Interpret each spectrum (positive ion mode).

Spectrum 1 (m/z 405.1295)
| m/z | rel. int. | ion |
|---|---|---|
| 163.0751 | 1 |  |
| 167.0704 | 7 | C9H11O3+ |
| 241.0979 | 1 |  |
| 243.0759 | 2 |  |
| 253.0981 | 3 |  |
| 271.1085 | 3 |  |
| 272.1161 | 1 |  |
| 281.0919 | 12 | C16H13N2O3+ |
| 283.1089 | 4 |  |
| 287.1386 | 2 |  |
| 297.0863 | 5 | C16H13N2O4+ |
| 299.1024 | 11 | C16H15N2O4+ |
| 300.1113 | 2 |  |
| 309.0866 | 100 | C17H13N2O4+ loss of C2H8O4 |
| 311.1025 | 21 | C17H15N2O4+ loss of C2H6O4 |
| 313.0819 | 2 |  |
| 317.1133 | 3 |  |
| 318.1216 | 3 |  |
| 327.0973 | 38 | C17H15N2O5+ loss of C2H6O3 |
| 337.0816 | 19 | C18H13N2O5+ loss of CH8O3 |
| 341.1125 | 5 | C18H17N2O5+ loss of CH2O2 + H2O |
| 345.1068 | 11 | C17H17N2O6+ loss of C2H4O2 |
| 355.0920 | 88 | C18H15N2O6+ loss of CH6O2 |
| 359.1246 | 4 | C18H19N2O6+ loss of CH2O2 |
| 369.1099 | 3 |  |
| 373.1023 | 14 | C18H17N2O7+ loss of CH4O |
| 387.1176 | 10 | C19H19N2O7+ loss of H2O |
| 405.1292 | 22 | C19H21N2O8+ precursor |
Annotation: Formula C19H20N2O8 ([M+H]+), rings plus double bonds: 11. No structure assigned. Observed at 4.5 min.

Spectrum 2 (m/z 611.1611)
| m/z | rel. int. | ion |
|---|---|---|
| 57.0343 | 1 |  |
| 69.0342 | 2 |  |
| 71.0498 | 10 | C4H7O+ |
| 85.0290 | 14 | C4H5O2+ |
| 129.0547 | 5 | C6H9O3+ |
| 153.0182 | 7 | C7H5O4+ |
| 163.0390 | 6 | C9H7O3+ |
| 171.0288 | 5 | C7H7O5+ |
| 179.0338 | 2 |  |
| 195.0288 | 8 | C9H7O5+ |
| 219.0288 | 3 |  |
| 245.0443 | 2 |  |
| 263.0547 | 6 | C13H11O6+ |
| 281.0656 | 2 |  |
| 287.0549 | 2 |  |
| 288.0584 | 2 |  |
| 289.0706 | 100 | C15H13O6+ |
| 301.0705 | 3 |  |
| 313.0712 | 3 |  |
| 331.0808 | 5 | C17H15O7+ |
| 354.0734 | 1 |  |
| 355.0808 | 4 |  |
| 367.0810 | 1 |  |
| 381.0962 | 3 |  |
| 399.1073 | 4 |  |
| 417.1172 | 1 |  |
| 429.0825 | 1 |  |
| 465.1020 | 2 |  |
Annotation: Composition C27H31O16+; not identified further. Likely class: Flavonoids. Observed at 4.6 min.

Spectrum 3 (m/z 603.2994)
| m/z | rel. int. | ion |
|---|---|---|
| 201.0368 | 1 |  |
| 203.0524 | 3 | C6H12NaO6+ |
| 423.2350 | 13 | C21H36NaO7+ |
| 425.2507 | 58 | C21H38NaO7+ |
| 603.2984 | 100 | C27H48NaO13+ precursor |
Annotation: Likely formula C27H48O13 ([M+Na]+, ion C27H48NaO13+). Observed at 4.5 min.
Chance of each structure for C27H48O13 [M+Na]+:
- C=CC(C)(CCC=C(C)CCC(OC1OC(CO)C(O)C(O)C1O)C(C)(C)O)OC1OC(CO)C(O)C(O)C1O (in silico), p=13%
- C=CC(C)(CCC=C(C)CCC(O)C(C)(C)OC1OC(CO)C(O)C(O)C1O)OC1OC(CO)C(O)C(O)C1O (in silico), p=5%
- other, p=82%

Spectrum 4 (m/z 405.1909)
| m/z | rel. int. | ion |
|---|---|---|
| 107.0495 | 2 |  |
| 131.0491 | 4 | C9H7O+ |
| 133.0649 | 1 |  |
| 137.0598 | 3 |  |
| 145.0649 | 2 |  |
| 147.0439 | 1 |  |
| 151.0753 | 4 |  |
| 161.0596 | 7 | C10H9O2+ |
| 163.0753 | 23 | C10H11O2+ |
| 167.0702 | 100 | C9H11O3+ |
| 173.0596 | 1 |  |
| 175.0753 | 1 |  |
| 177.0909 | 3 |  |
| 179.0704 | 4 |  |
| 181.0858 | 7 | C10H13O3+ |
| 187.0753 | 3 |  |
| 193.0858 | 29 | C11H13O3+ |
| 195.1016 | 1 |  |
| 201.0907 | 2 |  |
| 205.0859 | 2 |  |
| 219.1009 | 3 |  |
| 233.1168 | 3 |  |
| 237.1118 | 2 |  |
| 263.1077 | 2 |  |
| 291.1002 | 2 |  |
| 323.1279 | 4 | C20H19O4+ loss of C2H10O3 |
| 355.1536 | 6 | C21H23O5+ loss of CH6O2 |
| 387.1796 | 2 |  |
Annotation: Composition C22H29O7+; not identified further. Observed at 4.2 min.

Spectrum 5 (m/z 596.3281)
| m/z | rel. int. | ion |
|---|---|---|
| 81.0704 | 20 | C6H9+ |
| 85.0292 | 15 | C4H5O2+ |
| 93.0704 | 21 | C7H9+ |
| 95.0860 | 29 | C7H11+ |
| 105.0702 | 19 | C8H9+ |
| 107.0858 | 27 | C8H11+ |
| 109.1016 | 21 | C8H13+ |
| 119.0855 | 20 | C9H11+ |
| 121.1013 | 15 | C9H13+ |
| 123.1169 | 6 | C9H15+ |
| 127.0392 | 11 | C6H7O3+ |
| 127.1121 | 9 | C8H15O+ |
| 131.0856 | 11 | C10H11+ |
| 133.1010 | 20 | C10H13+ |
| 135.1167 | 11 | C10H15+ |
| 143.1069 | 6 | C8H15O2+ |
| 145.0492 | 14 | C6H9O4+ |
| 145.1010 | 52 | C11H13+ |
| 147.1165 | 13 | C11H15+ |
| 151.1117 | 9 | C10H15O+ |
| 159.1166 | 37 | C12H15+ |
| 161.1324 | 30 | C12H17+ |
| 173.1321 | 14 | C13H17+ |
| 191.1795 | 10 | C14H23+ |
| 201.1637 | 100 | C15H21+ |
| 203.1798 | 9 | C15H23+ |
| 219.1742 | 60 | C15H23O+ |
| 237.1844 | 7 | C15H25O2+ |
Annotation: Likely formula C27H46O13 ([M+NH4]+, ion C27H50NO13+). Likely class: Prenol lipids. Observed at 4.3 min.

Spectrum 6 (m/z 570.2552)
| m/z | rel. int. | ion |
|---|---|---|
| 131.0495 | 5 | C9H7O+ |
| 163.0388 | 1 |  |
| 163.0752 | 12 | C10H11O2+ |
| 167.0702 | 100 | C9H11O3+ |
| 179.0704 | 1 |  |
| 193.0860 | 7 | C11H13O3+ |
| 211.0964 | 22 | C11H15O4+ |
| 249.1113 | 1 |  |
Annotation: Likely formula C27H36O12 ([M+NH4]+, ion C27H40NO12+). Observed at 4.4 min.

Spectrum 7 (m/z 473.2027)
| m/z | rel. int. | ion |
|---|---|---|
| 85.0289 | 11 | C4H5O2+ |
| 85.0653 | 10 | C5H9O+ |
| 95.0859 | 24 | C7H11+ |
| 97.0288 | 3 |  |
| 105.0187 | 11 | C3H5O4+ |
| 107.0857 | 7 | C8H11+ |
| 109.0286 | 4 | C6H5O2+ |
| 113.0602 | 13 | C6H9O2+ |
| 119.0857 | 4 | C9H11+ |
| 121.1015 | 5 | C9H13+ |
| 123.0806 | 20 | C8H11O+ |
| 127.0389 | 13 | C6H7O3+ |
| 135.1170 | 10 | C10H15+ |
| 137.0959 | 5 | C9H13O+ |
| 145.0497 | 5 | C6H9O4+ |
| 147.1170 | 11 | C11H15+ |
| 149.0960 | 29 | C10H13O+ |
| 151.1477 | 4 |  |
| 161.1326 | 17 | C12H17+ |
| 163.0393 | 7 | C9H7O3+ |
| 163.1117 | 7 | C11H15O+ |
| 165.1275 | 9 | C11H17O+ |
| 167.1067 | 23 | C10H15O2+ |
| 177.1275 | 19 | C12H17O+ |
| 179.1432 | 4 |  |
| 189.1273 | 41 | C13H17O+ |
| 207.1379 | 100 | C13H19O2+ |
| 225.1483 | 31 | C13H21O3+ |
Annotation: Composition C22H33O11+; not identified further. Observed at 4.3 min.

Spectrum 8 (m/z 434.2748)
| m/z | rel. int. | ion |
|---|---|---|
| 81.0703 | 5 | C6H9+ |
| 85.0288 | 11 | C4H5O2+ |
| 93.0703 | 3 |  |
| 95.0860 | 7 | C7H11+ |
| 97.0288 | 3 |  |
| 105.0700 | 8 | C8H9+ |
| 107.0858 | 6 | C8H11+ |
| 109.1017 | 5 | C8H13+ |
| 119.0857 | 7 | C9H11+ |
| 121.1013 | 4 | C9H13+ |
| 127.0391 | 5 | C6H7O3+ |
| 131.0854 | 6 | C10H11+ |
| 133.1010 | 2 |  |
| 135.1168 | 4 | C10H15+ |
| 145.0493 | 6 | C6H9O4+ |
| 145.1010 | 13 | C11H13+ |
| 149.1324 | 3 |  |
| 159.1172 | 10 | C12H15+ |
| 161.1322 | 6 | C12H17+ |
| 173.1319 | 6 | C13H17+ |
| 175.1483 | 4 | C13H19+ |
| 191.1794 | 6 | C14H23+ |
| 201.1637 | 100 | C15H21+ |
| 203.1791 | 2 |  |
| 219.1742 | 89 | C15H23O+ |
| 237.1849 | 20 | C15H25O2+ |
| 254.2475 | 6 | C16H32NO+ |
| 272.2581 | 83 | C16H34NO2+ |
Annotation: Composition C21H40NO8+; not identified further. Likely class: Prenol lipids. Observed at 4.2 min.

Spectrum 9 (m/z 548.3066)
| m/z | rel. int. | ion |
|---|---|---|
| 107.0858 | 2 |  |
| 115.0393 | 2 |  |
| 121.1014 | 2 |  |
| 133.0496 | 1 |  |
| 133.1012 | 55 | C10H13+ |
| 135.0804 | 2 |  |
| 137.0961 | 17 | C9H13O+ |
| 147.0440 | 4 | C9H7O2+ |
| 149.1323 | 5 | C11H17+ |
| 151.0388 | 2 |  |
| 163.1485 | 1 |  |
| 173.1321 | 4 |  |
| 191.1429 | 100 | C13H19O+ |
| 209.1535 | 71 | C13H21O2+ |
| 236.1275 | 4 |  |
| 371.2059 | 4 |  |
Annotation: Likely formula C26H42O11 ([M+NH4]+, ion C26H46NO11+). Observed at 4.6 min.

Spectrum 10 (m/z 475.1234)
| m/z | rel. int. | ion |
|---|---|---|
| 81.0340 | 2 |  |
| 85.0289 | 1 |  |
| 97.0288 | 2 |  |
| 109.0288 | 3 |  |
| 123.0442 | 13 | C7H7O2+ |
| 127.0391 | 3 |  |
| 133.0283 | 1 |  |
| 135.0442 | 1 |  |
| 145.0286 | 2 |  |
| 151.0390 | 12 | C8H7O3+ |
| 163.0390 | 100 | C9H7O3+ |
| 169.0494 | 1 |  |
| 181.0491 | 1 |  |
| 191.1426 | 2 |  |
| 209.1543 | 3 |  |
| 227.1644 | 3 |  |
| 307.0802 | 2 |  |
| 313.0666 | 4 |  |
| 325.0925 | 1 |  |
| 475.1226 | 3 | C23H23O11+ precursor |
Annotation: Tentative composition C23H23O11+. Observed at 4.5 min.

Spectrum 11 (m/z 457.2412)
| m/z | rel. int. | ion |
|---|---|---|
| 123.0442 | 1 | C7H7O2+ |
| 127.0389 | 1 |  |
| 151.0387 | 1 |  |
| 163.0389 | 12 | C9H7O3+ |
| 203.0526 | 1 | C6H12NaO6+ |
| 277.1771 | 8 | C15H26NaO3+ |
| 279.1929 | 16 | C15H28NaO3+ |
| 295.0603 | 1 |  |
| 307.0803 | 1 |  |
| 313.0710 | 1 |  |
| 339.1780 | 1 |  |
| 457.2406 | 100 | C21H38NaO9+ precursor |
Annotation: Likely formula C21H38O9 ([M+Na]+, ion C21H38NaO9+). Observed at 4.5 min.

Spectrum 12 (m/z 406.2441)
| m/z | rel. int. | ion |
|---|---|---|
| 85.0289 | 2 |  |
| 109.1016 | 1 |  |
| 121.1013 | 10 | C9H13+ |
| 133.1012 | 2 |  |
| 145.0495 | 1 |  |
| 149.1323 | 1 |  |
| 163.1481 | 2 |  |
| 169.1223 | 1 |  |
| 173.1324 | 3 |  |
| 191.1429 | 19 | C13H19O+ |
| 209.1535 | 17 | C13H21O2+ |
| 227.1639 | 100 | C13H23O3+ |
| 244.2270 | 6 | C14H30NO2+ |
Annotation: Likely formula C19H32O8 ([M+NH4]+, ion C19H36NO8+). Observed at 4.4 min.

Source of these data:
Organism or sample type: Nematanthus
Acquired on: Orbitrap Fusion
Study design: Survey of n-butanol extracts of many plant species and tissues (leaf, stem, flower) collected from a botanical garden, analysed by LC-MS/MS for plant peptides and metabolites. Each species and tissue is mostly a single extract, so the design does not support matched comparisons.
Setting: botanical garden, adult live plants
Material: leaf
Study: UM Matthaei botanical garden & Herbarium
Tags: Plant peptides
